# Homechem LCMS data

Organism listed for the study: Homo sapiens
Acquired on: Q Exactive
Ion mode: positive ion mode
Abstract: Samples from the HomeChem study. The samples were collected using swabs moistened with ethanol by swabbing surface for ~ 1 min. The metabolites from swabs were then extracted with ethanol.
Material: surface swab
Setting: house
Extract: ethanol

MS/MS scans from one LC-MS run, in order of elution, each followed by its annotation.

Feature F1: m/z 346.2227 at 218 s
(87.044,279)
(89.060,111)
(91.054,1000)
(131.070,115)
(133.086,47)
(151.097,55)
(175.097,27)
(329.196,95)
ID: The ion is C17H32NO6+.
Peak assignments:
  87.044 = C4H7O2+
  89.060 = C4H9O2+
  91.054 = C7H7+
  131.070 = C6H11O3+
  133.086 = C6H13O3+
  151.097 = C6H15O4+
  329.196 = C17H29O6+ loss of NH3

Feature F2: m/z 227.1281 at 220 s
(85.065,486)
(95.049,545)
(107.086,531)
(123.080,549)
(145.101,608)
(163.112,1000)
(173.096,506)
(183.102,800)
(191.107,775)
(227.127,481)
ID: The ion is C12H19O4+. May be an in-source fragment.
Peak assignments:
  85.065 = C5H9O+
  95.049 = C6H7O+
  107.086 = C8H11+
  123.080 = C8H11O+
  145.101 = C11H13+ loss of CH6O4
  163.112 = C11H15O+ loss of CH2O2 + H2O
  173.096 = C12H13O+ loss of 3 H2O
  183.102 = C10H15O3+ loss of C2H4O
  191.107 = C12H15O2+ loss of 2 H2O
  227.127 = C12H19O4+ (precursor)

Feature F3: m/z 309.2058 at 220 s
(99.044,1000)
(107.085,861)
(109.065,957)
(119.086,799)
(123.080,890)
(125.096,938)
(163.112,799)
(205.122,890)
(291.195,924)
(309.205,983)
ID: The ion is C18H29O4+.
Peak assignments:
  99.044 = C5H7O2+
  107.085 = C8H11+
  109.065 = C7H9O+
  119.086 = C9H11+
  123.080 = C8H11O+
  125.096 = C8H13O+
  163.112 = C11H15O+
  205.122 = C13H17O2+
  291.195 = C18H27O3+ loss of H2O
  309.205 = C18H29O4+ (precursor)

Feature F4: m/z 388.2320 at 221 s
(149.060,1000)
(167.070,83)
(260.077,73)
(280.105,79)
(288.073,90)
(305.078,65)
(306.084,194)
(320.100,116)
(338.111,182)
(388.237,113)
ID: No annotation.

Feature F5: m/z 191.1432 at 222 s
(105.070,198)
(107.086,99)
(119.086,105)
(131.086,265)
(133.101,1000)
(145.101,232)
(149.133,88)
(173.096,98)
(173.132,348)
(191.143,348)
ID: The ion is C13H19O+.
Peak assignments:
  105.070 = C8H9+ loss of C5H10O
  107.086 = C8H11+ loss of C5H8O
  119.086 = C9H11+ loss of C4H8O
  131.086 = C10H11+ loss of C3H8O
  133.101 = C10H13+ loss of C3H6O
  145.101 = C11H13+ loss of C2H6O
  149.133 = C11H17+ loss of C2H2O
  173.132 = C13H17+ loss of H2O
  191.143 = C13H19O+ (precursor)

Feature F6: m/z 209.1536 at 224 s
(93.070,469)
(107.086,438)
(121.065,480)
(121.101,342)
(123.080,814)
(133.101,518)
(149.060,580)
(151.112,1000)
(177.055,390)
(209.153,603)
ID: The ion is C13H21O2+.
Peak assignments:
  93.070 = C7H9+
  107.086 = C8H11+
  121.065 = C8H9O+ loss of C5H12O
  121.101 = C9H13+ loss of C4H8O2
  123.080 = C8H11O+ loss of C5H10O
  133.101 = C10H13+ loss of C3H8O2
  151.112 = C10H15O+ loss of C3H6O
  209.153 = C13H21O2+ (precursor)

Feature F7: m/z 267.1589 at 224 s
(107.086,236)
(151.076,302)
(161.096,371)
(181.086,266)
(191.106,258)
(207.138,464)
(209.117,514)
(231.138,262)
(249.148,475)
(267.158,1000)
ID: The ion is C15H23O4+.
Peak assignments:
  107.086 = C8H11+
  151.076 = C9H11O2+
  161.096 = C11H13O+
  181.086 = C10H13O3+ loss of C5H10O
  191.106 = C12H15O2+ loss of C3H8O2
  207.138 = C13H19O2+ loss of C2H4O2
  209.117 = C12H17O3+ loss of C3H6O
  231.138 = C15H19O2+ loss of 2 H2O
  249.148 = C15H21O3+ loss of H2O
  267.158 = C15H23O4+ (precursor)

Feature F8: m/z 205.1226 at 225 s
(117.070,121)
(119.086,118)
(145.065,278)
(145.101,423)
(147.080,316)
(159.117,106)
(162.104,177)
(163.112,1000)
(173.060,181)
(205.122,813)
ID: The ion is C13H17O2+.
Peak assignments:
  117.070 = C9H9+ loss of C4H8O2
  119.086 = C9H11+ loss of C4H6O2
  145.065 = C10H9O+ loss of C3H8O
  145.101 = C11H13+ loss of C2H4O2
  147.080 = C10H11O+ loss of C3H6O
  159.117 = C12H15+ loss of CH2O2
  162.104 = C11H14O+•
  163.112 = C11H15O+ loss of C2H2O
  205.122 = C13H17O2+ (precursor)

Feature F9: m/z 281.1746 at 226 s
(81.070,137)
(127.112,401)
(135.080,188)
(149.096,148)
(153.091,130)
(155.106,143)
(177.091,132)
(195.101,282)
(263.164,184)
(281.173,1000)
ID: No annotation.

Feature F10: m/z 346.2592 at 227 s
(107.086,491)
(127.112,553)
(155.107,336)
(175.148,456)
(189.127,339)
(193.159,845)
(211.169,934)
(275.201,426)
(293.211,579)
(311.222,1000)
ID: C18H36NO5+; most likely C18H32O5 as [M+NH4]+. No structure assigned.
Peak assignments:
  107.086 = C8H11+
  127.112 = C8H15O+
  155.107 = C9H15O2+
  175.148 = C13H19+
  189.127 = C13H17O+
  211.169 = C13H23O2+
  275.201 = C18H27O2+ loss of H9NO3
  293.211 = C18H29O3+ loss of 2 H2O + NH3
  311.222 = C18H31O4+ loss of H2O + NH3

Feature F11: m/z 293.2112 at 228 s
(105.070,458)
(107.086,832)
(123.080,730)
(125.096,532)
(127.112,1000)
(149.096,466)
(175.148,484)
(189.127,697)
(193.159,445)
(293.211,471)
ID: The ion is C18H29O3+.
Peak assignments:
  105.070 = C8H9+
  107.086 = C8H11+
  123.080 = C8H11O+
  125.096 = C8H13O+
  127.112 = C8H15O+
  149.096 = C10H13O+
  175.148 = C13H19+
  189.127 = C13H17O+
  193.159 = C13H21O+
  293.211 = C18H29O3+ (precursor)

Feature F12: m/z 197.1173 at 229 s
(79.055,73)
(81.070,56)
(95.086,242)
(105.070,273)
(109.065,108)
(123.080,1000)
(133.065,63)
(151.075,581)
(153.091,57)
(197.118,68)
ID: The ion is C11H17O3+.
Peak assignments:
  79.055 = C6H7+
  81.070 = C6H9+
  95.086 = C7H11+
  105.070 = C8H9+ loss of C3H8O3
  109.065 = C7H9O+ loss of C4H8O2
  123.080 = C8H11O+ loss of C3H6O2
  133.065 = C9H9O+ loss of C2H8O2
  151.075 = C9H11O2+ loss of C2H6O
  153.091 = C9H13O2+ loss of C2H4O
  197.118 = C11H17O3+ (precursor)

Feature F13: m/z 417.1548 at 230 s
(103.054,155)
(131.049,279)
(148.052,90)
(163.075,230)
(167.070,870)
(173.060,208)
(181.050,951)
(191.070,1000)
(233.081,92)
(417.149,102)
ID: The ion is C22H25O8+. Class: Furanoid lignans.
Peak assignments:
  103.054 = C8H7+
  131.049 = C9H7O+
  163.075 = C10H11O2+
  167.070 = C9H11O3+
  173.060 = C11H9O2+
  181.050 = C9H9O4+
  191.070 = C11H11O3+
  233.081 = C13H13O4+

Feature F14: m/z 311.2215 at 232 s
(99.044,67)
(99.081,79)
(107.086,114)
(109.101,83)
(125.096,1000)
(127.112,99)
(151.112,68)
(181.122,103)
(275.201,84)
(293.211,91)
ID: The ion is C18H31O4+.
Peak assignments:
  99.044 = C5H7O2+
  99.081 = C6H11O+
  107.086 = C8H11+
  109.101 = C8H13+
  125.096 = C8H13O+
  127.112 = C8H15O+
  151.112 = C10H15O+
  181.122 = C11H17O2+
  275.201 = C18H27O2+ loss of 2 H2O
  293.211 = C18H29O3+ loss of H2O

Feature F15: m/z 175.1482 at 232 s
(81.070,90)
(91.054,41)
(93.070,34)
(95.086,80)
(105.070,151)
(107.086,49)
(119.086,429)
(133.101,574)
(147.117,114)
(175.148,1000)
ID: The ion is C13H19+.
Peak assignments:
  81.070 = C6H9+ loss of C7H10
  91.054 = C7H7+ loss of C6H12
  93.070 = C7H9+ loss of C6H10
  95.086 = C7H11+ loss of C6H8
  105.070 = C8H9+ loss of C5H10
  107.086 = C8H11+ loss of C5H8
  119.086 = C9H11+ loss of C4H8
  133.101 = C10H13+ loss of C3H6
  147.117 = C11H15+ loss of C2H4
  175.148 = C13H19+ (precursor)

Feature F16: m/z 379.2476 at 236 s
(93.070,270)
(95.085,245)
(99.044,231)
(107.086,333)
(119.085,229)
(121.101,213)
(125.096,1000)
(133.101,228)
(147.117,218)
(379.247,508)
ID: C22H35O5+; most likely C22H34O5 as [M+H]+. No structure assigned.
Peak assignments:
  93.070 = C7H9+
  95.085 = C7H11+
  99.044 = C5H7O2+
  107.086 = C8H11+
  119.085 = C9H11+
  121.101 = C9H13+
  125.096 = C8H13O+
  133.101 = C10H13+
  147.117 = C11H15+
  379.247 = C22H35O5+ (precursor)

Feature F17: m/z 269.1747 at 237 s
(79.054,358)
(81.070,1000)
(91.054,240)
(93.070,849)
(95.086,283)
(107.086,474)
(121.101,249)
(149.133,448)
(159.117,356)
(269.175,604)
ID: The ion is C15H25O4+.
Peak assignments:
  79.054 = C6H7+
  81.070 = C6H9+
  91.054 = C7H7+
  93.070 = C7H9+
  95.086 = C7H11+
  107.086 = C8H11+
  121.101 = C9H13+
  149.133 = C11H17+
  159.117 = C12H15+
  269.175 = C15H25O4+ (precursor)

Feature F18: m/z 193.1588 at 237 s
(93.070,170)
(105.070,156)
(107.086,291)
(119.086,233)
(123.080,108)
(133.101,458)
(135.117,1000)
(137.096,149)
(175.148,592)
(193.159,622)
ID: C13H21O+; most likely C13H20O as [M+H]+. No structure assigned.
Ranked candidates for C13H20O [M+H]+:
  Ionone, CC(=O)C=CC1C(C)=CCCC1(C)C 0.10
  1-(3-methyl-6-prop-1-en-2-ylcyclohex-2-en-1-yl)propan-2-one, C=C(C)C1CCC(C)=CC1CC(C)=O 0.05
  pseudoionone, CC(=O)C=CC=C(C)CCC=C(C)C 0.04
  not listed 0.81
Peak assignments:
  93.070 = C7H9+
  105.070 = C8H9+ loss of C5H12O
  107.086 = C8H11+ loss of C5H10O
  119.086 = C9H11+ loss of C4H10O
  123.080 = C8H11O+ loss of C5H10
  133.101 = C10H13+ loss of C3H8O
  135.117 = C10H15+ loss of C3H6O
  137.096 = C9H13O+ loss of C4H8
  175.148 = C13H19+ loss of H2O
  193.159 = C13H21O+ (precursor)

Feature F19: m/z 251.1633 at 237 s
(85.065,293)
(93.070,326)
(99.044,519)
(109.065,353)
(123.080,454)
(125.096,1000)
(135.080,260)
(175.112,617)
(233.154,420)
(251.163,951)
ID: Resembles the [M+H-2H2O]+ spectrum of Dihydroartemisinin (CC1CCC2C(C)C(O)OC3OC4(C)CCC1C32OO4, m/z 249.1485); the precursor differs by +H2. Ion formula C15H23O3+. The formula is firmer than the structure.
Peak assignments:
  85.065 = C5H9O+
  93.070 = C7H9+
  109.065 = C7H9O+
  123.080 = C8H11O+
  125.096 = C8H13O+
  175.112 = C12H15O+ loss of C3H8O2
  233.154 = C15H21O2+ loss of H2O
  251.163 = C15H23O3+ (precursor)

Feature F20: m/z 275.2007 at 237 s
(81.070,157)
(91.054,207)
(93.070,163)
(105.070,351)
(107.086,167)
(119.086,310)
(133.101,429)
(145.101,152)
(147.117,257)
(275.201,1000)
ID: The ion is C18H27O2+. Class: Fatty Acyls.
Peak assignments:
  81.070 = C6H9+
  91.054 = C7H7+
  93.070 = C7H9+
  105.070 = C8H9+
  107.086 = C8H11+
  119.086 = C9H11+
  133.101 = C10H13+
  145.101 = C11H13+
  147.117 = C11H15+
  275.201 = C18H27O2+ (precursor)

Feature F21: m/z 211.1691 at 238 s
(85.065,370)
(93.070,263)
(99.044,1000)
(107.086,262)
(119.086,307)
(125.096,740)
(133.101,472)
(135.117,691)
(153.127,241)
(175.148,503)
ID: C13H23O2+; most likely C13H22O2 as [M+H]+. No structure assigned.
Peak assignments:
  85.065 = C5H9O+
  93.070 = C7H9+
  99.044 = C5H7O2+
  107.086 = C8H11+
  125.096 = C8H13O+ loss of C5H10O
  133.101 = C10H13+ loss of C3H10O2
  135.117 = C10H15+ loss of C3H8O2
  153.127 = C10H17O+ loss of C3H6O
  175.148 = C13H19+ loss of 2 H2O

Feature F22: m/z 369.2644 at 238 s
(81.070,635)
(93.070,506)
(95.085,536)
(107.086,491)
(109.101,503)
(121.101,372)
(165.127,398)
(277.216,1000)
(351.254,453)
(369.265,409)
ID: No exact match. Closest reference: MG 18:2 ([M+H]+ 355.2843), shifted by +13.9793 (+O -H2). Ion C21H37O5+, neutral C21H36O5. The link is tentative.
Peak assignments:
  81.070 = C6H9+
  93.070 = C7H9+
  95.085 = C7H11+
  107.086 = C8H11+
  109.101 = C8H13+
  121.101 = C9H13+
  165.127 = C11H17O+
  277.216 = C18H29O2+ loss of C3H8O3
  351.254 = C21H35O4+ loss of H2O
  369.265 = C21H37O5+ (precursor)

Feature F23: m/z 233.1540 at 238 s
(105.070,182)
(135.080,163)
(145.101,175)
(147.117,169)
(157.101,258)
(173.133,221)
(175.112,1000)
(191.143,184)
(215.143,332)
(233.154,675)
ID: The ion is C15H21O2+.
Peak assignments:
  105.070 = C8H9+
  145.101 = C11H13+ loss of C4H8O2
  147.117 = C11H15+ loss of C4H6O2
  157.101 = C12H13+ loss of C3H8O2
  173.133 = C13H17+ loss of C2H4O2
  175.112 = C12H15O+ loss of C3H6O
  191.143 = C13H19O+ loss of C2H2O
  215.143 = C15H19O+ loss of H2O
  233.154 = C15H21O2+ (precursor)

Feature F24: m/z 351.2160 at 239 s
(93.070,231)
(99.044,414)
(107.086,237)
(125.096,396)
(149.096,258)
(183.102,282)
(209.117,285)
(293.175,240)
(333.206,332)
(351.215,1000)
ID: The ion is C20H31O5+.
Peak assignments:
  93.070 = C7H9+
  99.044 = C5H7O2+
  107.086 = C8H11+
  125.096 = C8H13O+
  149.096 = C10H13O+
  183.102 = C10H15O3+
  209.117 = C12H17O3+
  293.175 = C17H25O4+ loss of C3H6O
  333.206 = C20H29O4+ loss of H2O
  351.215 = C20H31O5+ (precursor)

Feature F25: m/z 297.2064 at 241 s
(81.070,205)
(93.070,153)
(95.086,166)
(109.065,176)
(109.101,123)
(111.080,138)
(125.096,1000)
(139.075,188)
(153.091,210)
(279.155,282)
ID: Tentative composition C17H29O4+.
Peak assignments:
  81.070 = C6H9+
  93.070 = C7H9+
  95.086 = C7H11+
  109.065 = C7H9O+
  109.101 = C8H13+
  111.080 = C7H11O+
  125.096 = C8H13O+
  139.075 = C8H11O2+
  153.091 = C9H13O2+

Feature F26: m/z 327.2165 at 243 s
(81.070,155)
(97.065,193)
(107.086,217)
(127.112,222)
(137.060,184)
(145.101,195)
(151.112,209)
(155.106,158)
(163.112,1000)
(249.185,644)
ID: The ion is C18H31O5+.
Peak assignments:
  81.070 = C6H9+
  97.065 = C6H9O+
  107.086 = C8H11+
  127.112 = C8H15O+
  137.060 = C8H9O2+
  145.101 = C11H13+
  151.112 = C10H15O+
  155.106 = C9H15O2+
  163.112 = C11H15O+
  249.185 = C16H25O2+ loss of C2H6O3

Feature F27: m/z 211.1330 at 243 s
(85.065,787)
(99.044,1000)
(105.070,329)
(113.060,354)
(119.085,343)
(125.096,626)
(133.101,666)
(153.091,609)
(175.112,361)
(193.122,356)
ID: The ion is C12H19O3+.
Peak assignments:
  85.065 = C5H9O+
  99.044 = C5H7O2+
  105.070 = C8H9+
  113.060 = C6H9O2+ loss of C6H10O
  119.085 = C9H11+ loss of C3H8O3
  125.096 = C8H13O+ loss of C4H6O2
  133.101 = C10H13+ loss of C2H6O3
  153.091 = C9H13O2+ loss of C3H6O
  175.112 = C12H15O+ loss of 2 H2O
  193.122 = C12H17O2+ loss of H2O

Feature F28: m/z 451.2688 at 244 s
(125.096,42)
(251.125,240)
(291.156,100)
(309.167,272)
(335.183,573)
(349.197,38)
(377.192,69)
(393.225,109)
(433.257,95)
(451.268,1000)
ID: Not annotated.

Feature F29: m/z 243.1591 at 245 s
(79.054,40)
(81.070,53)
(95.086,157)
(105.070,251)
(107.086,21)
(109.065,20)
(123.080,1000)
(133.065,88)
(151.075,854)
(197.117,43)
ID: C13H23O4+; most likely C13H22O4 as [M+H]+. No structure assigned.
Peak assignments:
  81.070 = C6H9+
  95.086 = C7H11+
  105.070 = C8H9+
  123.080 = C8H11O+
  133.065 = C9H9O+
  197.117 = C11H17O3+ loss of C2H6O

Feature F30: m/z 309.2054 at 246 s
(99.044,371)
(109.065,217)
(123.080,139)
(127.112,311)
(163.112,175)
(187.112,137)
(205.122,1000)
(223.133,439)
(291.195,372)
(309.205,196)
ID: The ion is C18H29O4+.
Peak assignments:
  99.044 = C5H7O2+
  109.065 = C7H9O+
  123.080 = C8H11O+
  127.112 = C8H15O+
  163.112 = C11H15O+
  205.122 = C13H17O2+
  223.133 = C13H19O3+ loss of C5H10O
  291.195 = C18H27O3+ loss of H2O
  309.205 = C18H29O4+ (precursor)
